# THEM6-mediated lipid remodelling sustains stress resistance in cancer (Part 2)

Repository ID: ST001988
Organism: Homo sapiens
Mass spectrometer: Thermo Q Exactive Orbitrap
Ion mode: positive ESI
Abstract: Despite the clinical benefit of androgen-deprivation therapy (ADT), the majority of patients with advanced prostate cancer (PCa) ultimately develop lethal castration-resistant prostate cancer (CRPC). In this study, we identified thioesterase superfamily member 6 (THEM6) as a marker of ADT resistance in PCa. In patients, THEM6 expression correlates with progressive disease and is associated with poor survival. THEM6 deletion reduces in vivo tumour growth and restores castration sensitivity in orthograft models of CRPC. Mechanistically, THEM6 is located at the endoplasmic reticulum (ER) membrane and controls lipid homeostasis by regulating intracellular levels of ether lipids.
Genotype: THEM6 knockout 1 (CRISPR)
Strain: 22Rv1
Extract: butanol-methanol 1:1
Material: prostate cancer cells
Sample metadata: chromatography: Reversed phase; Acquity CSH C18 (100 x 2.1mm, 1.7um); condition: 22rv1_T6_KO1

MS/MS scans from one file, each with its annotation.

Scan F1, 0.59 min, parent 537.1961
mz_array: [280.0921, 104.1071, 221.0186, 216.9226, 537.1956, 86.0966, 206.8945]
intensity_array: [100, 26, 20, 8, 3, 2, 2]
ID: The ion is C16H40N2NaO12P2+. Class: Glycerophospholipids.
Peaks: 104.1071: C5H14NO+; 280.0921: C8H20NNaO6P+; 537.1956: C16H40N2NaO12P2+ (precursor)

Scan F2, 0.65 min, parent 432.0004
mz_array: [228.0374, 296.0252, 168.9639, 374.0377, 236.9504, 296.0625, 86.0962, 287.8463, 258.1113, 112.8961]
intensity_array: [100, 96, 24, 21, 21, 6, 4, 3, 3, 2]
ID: No confident match or formula.

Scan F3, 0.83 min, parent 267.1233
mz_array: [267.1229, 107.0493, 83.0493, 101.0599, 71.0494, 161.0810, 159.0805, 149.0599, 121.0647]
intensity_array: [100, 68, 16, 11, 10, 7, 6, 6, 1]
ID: The ion is C14H19O5+.
Peaks: 71.0494: C4H7O+; 83.0493: C5H7O+; 101.0599: C5H9O2+; 107.0493: C7H7O+; 149.0599: C9H9O2+; 159.0805: C11H11O+; 161.0810: C7H13O4+; 267.1229: C14H19O5+ (precursor)

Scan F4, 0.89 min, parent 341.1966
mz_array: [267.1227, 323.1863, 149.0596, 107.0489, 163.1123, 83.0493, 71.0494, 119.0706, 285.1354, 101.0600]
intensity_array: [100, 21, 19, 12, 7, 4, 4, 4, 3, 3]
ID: The ion is C18H29O6+. Class: Benzene and substituted derivatives.
Peaks: 107.0489: C7H7O+; 149.0596: C9H9O2+; 163.1123: C11H15O+; 267.1227: C14H19O5+ (C4H10O lost); 323.1863: C18H27O5+ (H2O lost)

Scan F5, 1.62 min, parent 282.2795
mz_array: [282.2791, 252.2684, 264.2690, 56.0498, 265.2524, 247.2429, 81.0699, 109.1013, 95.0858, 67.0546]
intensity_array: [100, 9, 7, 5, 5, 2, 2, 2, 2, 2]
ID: The ion is C18H36NO+.
Peaks: 56.0498: C3H6N+; 67.0546: C5H7+; 81.0699: C6H9+; 95.0858: C7H11+; 109.1013: C8H13+; 247.2429: C18H31+ (H2O + NH3 lost); 252.2684: C17H34N+ (CH2O lost); 264.2690: C18H34N+ (H2O lost); 265.2524: C18H33O+ (NH3 lost); 282.2791: C18H36NO+ (precursor)

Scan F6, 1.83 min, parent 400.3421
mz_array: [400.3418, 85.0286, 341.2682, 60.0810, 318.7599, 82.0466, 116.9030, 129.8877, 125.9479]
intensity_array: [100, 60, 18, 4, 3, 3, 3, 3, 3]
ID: Level 3: CAR 16:0 | C23H45NO4 | [M+H]+.
Peaks: 60.0810: C3H10N+; 85.0286: C4H5O2+; 341.2682: C20H37O4+ (C3H9N lost); 400.3418: C23H46NO4+ (precursor)

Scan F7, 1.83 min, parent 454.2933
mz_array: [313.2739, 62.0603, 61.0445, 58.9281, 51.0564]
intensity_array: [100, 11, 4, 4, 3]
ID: [M+H]+ of LPE 16:0, C21H44NO7P (rule-based lipid annotation).
Peaks: 62.0603: C2H8NO+; 313.2739: C19H37O3+

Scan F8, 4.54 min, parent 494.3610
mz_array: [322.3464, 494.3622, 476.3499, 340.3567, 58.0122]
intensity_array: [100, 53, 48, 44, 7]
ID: [M+H]+ of LPE O-20:1, C25H52NO6P.
Peaks: 322.3464: C22H44N+; 340.3567: C22H46NO+; 476.3499: C25H51NO5P+ (H2O lost); 494.3622: C25H53NO6P+ (precursor)

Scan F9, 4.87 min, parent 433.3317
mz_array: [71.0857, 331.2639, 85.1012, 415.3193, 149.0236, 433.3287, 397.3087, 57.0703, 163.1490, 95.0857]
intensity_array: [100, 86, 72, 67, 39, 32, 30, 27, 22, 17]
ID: The ion is C27H45O4+.
Peaks: 57.0703: C4H9+; 71.0857: C5H11+; 85.1012: C6H13+; 95.0857: C7H11+; 149.0236: C8H5O3+; 163.1490: C12H19+; 331.2639: C22H35O2+; 433.3287: C27H45O4+ (precursor)

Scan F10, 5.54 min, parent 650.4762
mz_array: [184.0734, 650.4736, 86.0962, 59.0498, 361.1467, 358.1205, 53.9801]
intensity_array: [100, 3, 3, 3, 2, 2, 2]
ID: PC 26:0, C34H68NO8P, [M+H]+; phosphatidylcholine by its class-specific fragments.
Peaks: 184.0734: C5H15NO4P+; 650.4736: C34H69NO8P+ (precursor)

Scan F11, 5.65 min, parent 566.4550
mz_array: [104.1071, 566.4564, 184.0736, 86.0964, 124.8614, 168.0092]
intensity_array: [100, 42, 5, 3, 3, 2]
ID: The ion is C30H65NO6P+.
Peaks: 104.1071: C5H14NO+; 184.0736: C5H15NO4P+; 566.4564: C30H65NO6P+ (precursor)

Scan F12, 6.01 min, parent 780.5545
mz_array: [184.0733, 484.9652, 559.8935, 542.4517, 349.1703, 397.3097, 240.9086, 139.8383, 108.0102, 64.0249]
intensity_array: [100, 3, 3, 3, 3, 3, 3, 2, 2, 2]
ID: phosphatidylcholine; PC 36:5; C44H78NO8P; [M+H]+. Only the total of carbons and double bonds is known.
Peaks: 184.0733: C5H15NO4P+

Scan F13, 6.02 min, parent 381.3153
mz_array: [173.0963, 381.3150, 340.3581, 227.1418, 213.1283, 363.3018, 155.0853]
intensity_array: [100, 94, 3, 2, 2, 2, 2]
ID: Formula only (level 4): ion C27H41O+; adduct uncertain.
Peaks: 173.0963: C12H13O+; 381.3150: C27H41O+ (precursor)

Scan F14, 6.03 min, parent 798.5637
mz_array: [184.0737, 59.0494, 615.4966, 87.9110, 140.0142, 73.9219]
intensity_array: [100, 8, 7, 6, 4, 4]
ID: The ion is C42H82NNaO9P+. Another ion of the same compound would help confirm this.
Peaks: 59.0494: C3H7O+

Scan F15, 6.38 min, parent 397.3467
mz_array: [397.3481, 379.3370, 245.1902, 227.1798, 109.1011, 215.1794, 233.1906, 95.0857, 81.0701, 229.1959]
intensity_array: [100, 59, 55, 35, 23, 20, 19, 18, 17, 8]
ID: The ion is C28H45O+.
Peaks: 81.0701: C6H9+; 95.0857: C7H11+; 109.1011: C8H13+; 215.1794: C16H23+; 227.1798: C17H23+; 229.1959: C17H25+; 233.1906: C16H25O+; 245.1902: C17H25O+; 379.3370: C28H43+ (H2O lost); 397.3481: C28H45O+ (precursor)

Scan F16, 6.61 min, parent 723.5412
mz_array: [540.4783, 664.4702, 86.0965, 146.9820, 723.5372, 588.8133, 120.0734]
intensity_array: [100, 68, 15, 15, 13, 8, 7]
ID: [M+Na]+ of SM 34:2;O2, C39H77N2O6P.
Peaks: 86.0965: C5H12N+; 146.9820: C2H5NaO4P+; 540.4783: C36H62NO2+; 664.4702: C36H68NNaO6P+ (C3H9N lost); 723.5372: C39H77N2NaO6P+ (precursor)

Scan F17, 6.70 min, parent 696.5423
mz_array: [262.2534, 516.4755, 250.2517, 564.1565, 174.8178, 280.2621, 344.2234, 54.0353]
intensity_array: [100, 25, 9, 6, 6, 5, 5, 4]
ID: C40H74NO8+; most likely C40H73NO8 as [M+H]+. No structure assigned.
Peaks: 262.2534: C18H32N+; 344.2234: C21H30NO3+

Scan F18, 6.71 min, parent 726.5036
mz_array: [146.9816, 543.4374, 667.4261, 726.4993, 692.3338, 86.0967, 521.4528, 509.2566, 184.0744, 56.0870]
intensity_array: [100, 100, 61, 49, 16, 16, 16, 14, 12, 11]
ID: [M+Na]+ of PC 30:1, C38H74NO8P.
Peaks: 86.0967: C5H12N+; 146.9816: C2H5NaO4P+; 521.4528: C31H62NaO4+; 543.4374: C33H60NaO4+; 726.4993: C38H74NNaO8P+ (precursor)

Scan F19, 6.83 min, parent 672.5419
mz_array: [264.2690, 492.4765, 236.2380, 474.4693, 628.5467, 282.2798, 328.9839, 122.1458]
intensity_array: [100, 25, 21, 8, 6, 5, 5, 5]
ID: Head-group and chain ions give hexosylceramide: HexCer 18:1;O2/14:0, C38H73NO8, [M+H]+.
Peaks: 236.2380: C16H30N+; 264.2690: C18H34N+; 282.2798: C18H36NO+; 474.4693: C32H60NO+; 492.4765: C32H62NO2+

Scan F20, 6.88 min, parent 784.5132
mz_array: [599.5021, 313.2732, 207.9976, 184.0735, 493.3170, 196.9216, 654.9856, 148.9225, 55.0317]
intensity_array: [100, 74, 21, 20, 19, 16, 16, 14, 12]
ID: PS 36:4, C42H74NO10P, [M+H]+; phosphatidylserine by its class-specific fragments.
Peaks: 313.2732: C19H37O3+; 493.3170: C28H45O7+; 599.5021: C39H67O4+

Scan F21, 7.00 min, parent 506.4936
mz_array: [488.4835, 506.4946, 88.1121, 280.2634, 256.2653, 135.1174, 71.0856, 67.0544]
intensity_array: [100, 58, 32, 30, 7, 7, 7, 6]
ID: Precursor ion composition C33H64NO2+; no structure assigned.
Peaks: 67.0544: C5H7+; 71.0856: C5H11+; 88.1121: C5H14N+; 135.1174: C10H15+; 280.2634: C18H34NO+; 488.4835: C33H62NO+ (H2O lost); 506.4946: C33H64NO2+ (precursor)

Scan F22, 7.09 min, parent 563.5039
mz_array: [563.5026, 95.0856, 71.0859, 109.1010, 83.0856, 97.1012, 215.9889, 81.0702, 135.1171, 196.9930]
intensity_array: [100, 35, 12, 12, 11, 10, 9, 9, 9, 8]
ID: The ion is C36H67O4+.
Peaks: 71.0859: C5H11+; 81.0702: C6H9+; 83.0856: C6H11+; 95.0856: C7H11+; 97.1012: C7H13+; 109.1010: C8H13+; 135.1171: C10H15+; 563.5026: C36H67O4+ (precursor)

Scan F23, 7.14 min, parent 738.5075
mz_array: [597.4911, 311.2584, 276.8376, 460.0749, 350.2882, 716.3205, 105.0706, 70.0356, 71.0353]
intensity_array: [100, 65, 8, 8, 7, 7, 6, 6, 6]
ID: Fragments are those of a phosphatidylethanolamine. Mass fits PE 36:5, C41H72NO8P, as [M+H]+.
Peaks: 105.0706: C8H9+; 311.2584: C19H35O3+

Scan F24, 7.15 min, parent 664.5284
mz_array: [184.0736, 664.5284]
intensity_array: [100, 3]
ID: ether phosphatidylcholine; PC O-28:0; C36H74NO7P; [M+H]+.
Peaks: 184.0736: C5H15NO4P+; 664.5284: C36H75NO7P+ (precursor)

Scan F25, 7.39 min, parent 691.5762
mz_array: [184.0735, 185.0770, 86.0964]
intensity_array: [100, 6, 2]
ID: C38H80N2O6P+; most likely C38H79N2O6P as [M+H]+. No structure assigned.
Peaks: 184.0735: C5H15NO4P+

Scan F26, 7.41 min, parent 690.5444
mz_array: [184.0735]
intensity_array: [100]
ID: Lipid: PC O-30:1 (C38H76NO7P, [M+H]+).
Peaks: 184.0735: C5H15NO4P+

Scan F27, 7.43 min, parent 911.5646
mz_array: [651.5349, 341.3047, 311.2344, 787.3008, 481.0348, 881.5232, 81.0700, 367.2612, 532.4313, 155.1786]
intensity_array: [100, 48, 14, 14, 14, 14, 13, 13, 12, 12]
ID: C49H84O13P+; most likely C49H83O13P as [M+H]+. No structure assigned.
Peaks: 81.0700: C6H9+; 311.2344: C15H36O4P+; 341.3047: C21H41O3+; 367.2612: C18H40O5P+

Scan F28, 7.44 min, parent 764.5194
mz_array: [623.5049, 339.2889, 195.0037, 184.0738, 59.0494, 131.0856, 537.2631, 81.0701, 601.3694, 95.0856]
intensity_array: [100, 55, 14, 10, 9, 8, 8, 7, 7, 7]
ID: The ion is C43H75NO8P+.
Peaks: 59.0494: C3H7O+; 81.0701: C6H9+; 95.0856: C7H11+; 131.0856: C10H11+; 184.0738: C5H15NO4P+; 339.2889: C21H39O3+; 537.2631: C28H42O8P+; 623.5049: C41H67O4+

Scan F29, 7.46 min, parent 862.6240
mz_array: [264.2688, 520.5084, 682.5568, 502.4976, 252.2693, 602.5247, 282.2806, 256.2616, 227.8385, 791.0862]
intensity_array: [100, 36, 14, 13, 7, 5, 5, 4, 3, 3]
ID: Tentative: Hex2Cer 18:1;O2/16:0 (C46H87NO13, [M+H]+).
Peaks: 252.2693: C17H34N+; 264.2688: C18H34N+; 502.4976: C34H64NO+; 520.5084: C34H66NO2+

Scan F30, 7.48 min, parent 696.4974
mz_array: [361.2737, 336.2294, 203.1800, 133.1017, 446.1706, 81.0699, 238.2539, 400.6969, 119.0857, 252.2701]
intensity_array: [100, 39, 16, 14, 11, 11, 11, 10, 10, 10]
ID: The ion is C39H71NO7P+.
Peaks: 81.0699: C6H9+; 119.0857: C9H11+; 133.1017: C10H13+; 203.1800: C15H23+; 238.2539: C16H32N+; 336.2294: C16H35NO4P+; 361.2737: C23H37O3+
